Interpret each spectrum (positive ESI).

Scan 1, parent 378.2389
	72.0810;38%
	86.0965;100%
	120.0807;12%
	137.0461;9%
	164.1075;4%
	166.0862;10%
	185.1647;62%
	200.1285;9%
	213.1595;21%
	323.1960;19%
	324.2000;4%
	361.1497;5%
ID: Ion C20H32N3O4+, likely [M+H]+ of C20H31N3O4; structure open. Class: Polypeptides. (p = 0.97). RT = 3.1 min.
Ranked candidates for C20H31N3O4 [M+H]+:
  Ile-Val-Phe, CCC(C)C(N)C(=O)NC(C(=O)NC(Cc1ccccc1)C(=O)O)C(C)C 0.44
  Leu-Val-Phe, CC(C)CC(N)C(=O)NC(C(=O)NC(Cc1ccccc1)C(=O)O)C(C)C 0.04
  Val-Ile-Phe, CCC(C)C(NC(=O)C(N)C(C)C)C(=O)NC(Cc1ccccc1)C(=O)O 0.03
  something else 0.49
Fragment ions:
  72.0810 = C4H10N+
  86.0965 = C5H12N+
  120.0807 = C8H10N+
  164.1075 = C10H14NO+
  166.0862 = C9H12NO2+
  185.1647 = C10H21N2O+
  200.1285 = C10H18NO3+
  213.1595 = C11H21N2O2+
  323.1960 = C17H27N2O4+

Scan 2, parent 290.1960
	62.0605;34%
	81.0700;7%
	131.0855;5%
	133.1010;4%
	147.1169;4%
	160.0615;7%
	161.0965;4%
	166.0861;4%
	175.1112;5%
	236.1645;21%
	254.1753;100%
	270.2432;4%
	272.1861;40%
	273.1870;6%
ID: Ion C14H28NO5+, likely [M+H]+ of C14H27NO5; structure open. (p = 0.97). RT = 3.0 min.
Fragment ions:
  62.0605 = C2H8NO+
  81.0700 = C6H9+
  131.0855 = C10H11+
  133.1010 = C10H13+
  147.1169 = C11H15+
  161.0965 = C11H13O+
  175.1112 = C12H15O+
  236.1645 = C14H22NO2+
  254.1753 = C14H24NO3+
  272.1861 = C14H26NO4+

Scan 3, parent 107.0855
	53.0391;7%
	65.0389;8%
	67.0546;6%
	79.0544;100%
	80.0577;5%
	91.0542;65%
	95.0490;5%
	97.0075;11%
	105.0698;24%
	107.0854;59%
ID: The ion is C8H11+. (p = 1.00). RT = 3.3 min.
Fragment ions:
  53.0391 = C4H5+
  65.0389 = C5H5+
  67.0546 = C5H7+
  79.0544 = C6H7+
  91.0542 = C7H7+
  107.0854 = C8H11+ (precursor)

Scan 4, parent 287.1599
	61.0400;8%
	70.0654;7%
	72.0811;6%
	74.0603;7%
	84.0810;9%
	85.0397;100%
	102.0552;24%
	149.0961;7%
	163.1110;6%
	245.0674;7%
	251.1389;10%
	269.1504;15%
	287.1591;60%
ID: Best ion formula, uncertain: C13H23N2O5+. (p = 0.72). RT = 2.6 min.
Fragment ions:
  70.0654 = C4H8N+
  72.0811 = C4H10N+
  74.0603 = C3H8NO+
  84.0810 = C5H10N+
  85.0397 = C3H5N2O+
  102.0552 = C4H8NO2+
  149.0961 = C10H13O+
  163.1110 = C11H15O+
  251.1389 = C13H19N2O3+
  269.1504 = C13H21N2O4+
  287.1591 = C13H23N2O5+ (precursor)

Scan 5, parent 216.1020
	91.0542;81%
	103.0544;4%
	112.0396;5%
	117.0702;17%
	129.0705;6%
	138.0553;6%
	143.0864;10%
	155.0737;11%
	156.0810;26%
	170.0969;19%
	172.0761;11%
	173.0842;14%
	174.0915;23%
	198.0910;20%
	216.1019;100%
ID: The ion is C13H14NO2+. (p = 0.99). RT = 3.5 min.
Fragment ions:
  91.0542 = C7H7+
  103.0544 = C8H7+
  112.0396 = C5H6NO2+
  117.0702 = C9H9+
  129.0705 = C10H9+
  138.0553 = C7H8NO2+
  143.0864 = C11H11+
  155.0737 = C11H9N+•
  156.0810 = C11H10N+
  170.0969 = C12H12N+
  172.0761 = C11H10NO+
  173.0842 = C11H11NO+•
  174.0915 = C11H12NO+
  198.0910 = C13H12NO+
  216.1019 = C13H14NO2+ (precursor)

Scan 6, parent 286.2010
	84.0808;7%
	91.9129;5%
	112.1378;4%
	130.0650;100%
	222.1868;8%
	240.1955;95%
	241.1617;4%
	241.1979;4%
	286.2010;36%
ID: The ion is C15H28NO4+. Class: Carboxylic acids and derivatives. (p = 0.98). RT = 3.2 min.
Fragment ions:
  84.0808 = C5H10N+
  130.0650 = C9H8N+
  240.1955 = C14H26NO2+
  286.2010 = C15H28NO4+ (precursor)

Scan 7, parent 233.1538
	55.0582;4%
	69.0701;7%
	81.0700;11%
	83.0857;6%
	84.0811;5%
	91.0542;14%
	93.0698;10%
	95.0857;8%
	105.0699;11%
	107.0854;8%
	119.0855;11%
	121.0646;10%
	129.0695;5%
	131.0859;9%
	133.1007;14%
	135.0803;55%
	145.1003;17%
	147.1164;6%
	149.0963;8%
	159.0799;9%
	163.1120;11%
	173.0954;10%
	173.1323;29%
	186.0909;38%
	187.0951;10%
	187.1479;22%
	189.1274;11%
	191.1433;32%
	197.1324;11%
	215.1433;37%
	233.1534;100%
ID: The ion is C15H21O2+. (p = 0.98). RT = 3.0 min.
Fragment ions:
  69.0701 = C5H9+
  81.0700 = C6H9+
  83.0857 = C6H11+
  91.0542 = C7H7+
  93.0698 = C7H9+
  95.0857 = C7H11+
  105.0699 = C8H9+
  107.0854 = C8H11+
  119.0855 = C9H11+
  121.0646 = C8H9O+
  129.0695 = C10H9+
  131.0859 = C10H11+
  133.1007 = C10H13+
  135.0803 = C9H11O+
  145.1003 = C11H13+
  147.1164 = C11H15+
  149.0963 = C10H13O+
  159.0799 = C11H11O+
  163.1120 = C11H15O+
  173.0954 = C12H13O+
  173.1323 = C13H17+
  187.1479 = C14H19+
  189.1274 = C13H17O+
  191.1433 = C13H19O+
  197.1324 = C15H17+
  215.1433 = C15H19O+
  233.1534 = C15H21O2+ (precursor)

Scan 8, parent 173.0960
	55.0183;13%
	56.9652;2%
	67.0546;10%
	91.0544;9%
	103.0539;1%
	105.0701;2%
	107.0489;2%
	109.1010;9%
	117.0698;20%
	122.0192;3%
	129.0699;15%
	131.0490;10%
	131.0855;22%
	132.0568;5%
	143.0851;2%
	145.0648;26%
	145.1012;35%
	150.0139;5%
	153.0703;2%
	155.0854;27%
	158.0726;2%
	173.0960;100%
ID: The ion is C12H13O+. (p = 1.00). RT = 3.5 min.
Fragment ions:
  55.0183 = C3H3O+
  67.0546 = C5H7+
  91.0544 = C7H7+
  103.0539 = C8H7+
  105.0701 = C8H9+
  107.0489 = C7H7O+
  117.0698 = C9H9+
  129.0699 = C10H9+
  131.0490 = C9H7O+
  131.0855 = C10H11+
  132.0568 = C9H8O+•
  143.0851 = C11H11+
  145.0648 = C10H9O+
  145.1012 = C11H13+
  155.0854 = C12H11+
  173.0960 = C12H13O+ (precursor)

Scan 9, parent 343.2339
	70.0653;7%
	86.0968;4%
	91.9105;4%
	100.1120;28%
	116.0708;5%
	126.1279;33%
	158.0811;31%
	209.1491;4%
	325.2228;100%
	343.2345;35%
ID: Level 4: C16H30N4O4 | [M+H]+. RT = 3.1 min.
Fragment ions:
  70.0653 = C4H8N+
  86.0968 = C5H12N+
  100.1120 = C6H14N+
  116.0708 = C5H10NO2+
  126.1279 = C8H16N+
  158.0811 = C7H12NO3+
  209.1491 = C8H21N2O4+
  325.2228 = C16H29N4O3+
  343.2345 = C16H31N4O4+ (precursor)

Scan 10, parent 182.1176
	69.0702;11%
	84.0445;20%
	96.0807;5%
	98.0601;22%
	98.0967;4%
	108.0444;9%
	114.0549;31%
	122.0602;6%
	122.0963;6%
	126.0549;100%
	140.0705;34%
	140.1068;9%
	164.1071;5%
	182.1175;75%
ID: The ion is C10H16NO2+. (p = 1.00). RT = 3.2 min.
Fragment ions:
  69.0702 = C5H9+
  84.0445 = C4H6NO+
  96.0807 = C6H10N+
  98.0601 = C5H8NO+
  98.0967 = C6H12N+
  108.0444 = C6H6NO+
  114.0549 = C5H8NO2+
  122.0602 = C7H8NO+
  122.0963 = C8H12N+
  126.0549 = C6H8NO2+
  140.0705 = C7H10NO2+
  140.1068 = C8H14NO+
  164.1071 = C10H14NO+
  182.1175 = C10H16NO2+ (precursor)

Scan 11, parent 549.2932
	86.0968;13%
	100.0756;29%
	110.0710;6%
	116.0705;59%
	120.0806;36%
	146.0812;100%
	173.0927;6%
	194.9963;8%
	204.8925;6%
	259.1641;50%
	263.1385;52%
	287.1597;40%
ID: The ion is C27H41N4O8+. Class: Carboxylic acids and derivatives. (p = 0.98). RT = 3.2 min.
Fragment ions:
  86.0968 = C5H12N+
  100.0756 = C5H10NO+
  110.0710 = C5H8N3+
  116.0705 = C5H10NO2+
  120.0806 = C8H10N+
  146.0812 = C6H12NO3+
  173.0927 = C7H13N2O3+
  259.1641 = C12H23N2O4+
  263.1385 = C14H19N2O3+
  287.1597 = C13H23N2O5+

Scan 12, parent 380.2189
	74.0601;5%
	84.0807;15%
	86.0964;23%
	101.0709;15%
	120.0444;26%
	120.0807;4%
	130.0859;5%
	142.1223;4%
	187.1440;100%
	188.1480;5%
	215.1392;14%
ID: Ion C19H30N3O5+, likely [M+H]+ of C19H29N3O5; structure open. Class: Polypeptides. (p = 0.97). RT = 2.9 min.
Ranked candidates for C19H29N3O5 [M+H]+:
  Thr-Ile-Phe, CCC(C)C(NC(=O)C(N)C(C)O)C(=O)NC(Cc1ccccc1)C(=O)O 0.44
  Thr-Leu-Phe, CC(C)CC(NC(=O)C(N)C(C)O)C(=O)NC(Cc1ccccc1)C(=O)O 0.07
  something else 0.49
Fragment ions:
  74.0601 = C3H8NO+
  84.0807 = C5H10N+
  86.0964 = C5H12N+
  101.0709 = C4H9N2O+
  120.0444 = C7H6NO+
  120.0807 = C8H10N+
  130.0859 = C6H12NO2+
  142.1223 = C8H16NO+
  187.1440 = C9H19N2O2+
  215.1392 = C10H19N2O3+

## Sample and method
Organism: Mus musculus
MS platform: Q Exactive
This injection: treatment: MV; latitude and longitude as deposited: 42.06 N, 87.67 W; strain: C57BL/6N; time: pre sleep deprivation; method: C18 reverse phase, positive mode, Q Exactive; sleep: ad libitum; extract: methanol-water (1:1); material: stool
Dataset: ONR Primary - Stool
